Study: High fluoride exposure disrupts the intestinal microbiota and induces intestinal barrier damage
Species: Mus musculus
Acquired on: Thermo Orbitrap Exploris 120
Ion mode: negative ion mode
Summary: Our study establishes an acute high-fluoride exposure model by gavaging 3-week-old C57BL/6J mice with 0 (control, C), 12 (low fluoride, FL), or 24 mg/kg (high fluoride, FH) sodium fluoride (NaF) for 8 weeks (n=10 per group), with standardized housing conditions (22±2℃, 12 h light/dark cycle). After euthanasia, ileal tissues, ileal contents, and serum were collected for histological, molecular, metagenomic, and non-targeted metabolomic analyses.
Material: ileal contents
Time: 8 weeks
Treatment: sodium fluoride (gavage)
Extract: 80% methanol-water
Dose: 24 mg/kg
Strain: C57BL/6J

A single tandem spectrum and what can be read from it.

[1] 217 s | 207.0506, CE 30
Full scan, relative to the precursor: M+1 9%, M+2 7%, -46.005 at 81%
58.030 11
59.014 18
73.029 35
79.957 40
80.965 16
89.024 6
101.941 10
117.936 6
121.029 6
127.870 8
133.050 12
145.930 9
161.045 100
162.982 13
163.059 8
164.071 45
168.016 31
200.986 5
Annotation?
The ion is C7H11O7-. (p = 0.99).
Peaks: 59.014 C2H3O2-; 73.029 C3H5O2-; 89.024 C3H5O3-; 133.050 C5H9O4- (C2H2O3 lost); 161.045 C6H9O5- (CH2O2 lost)
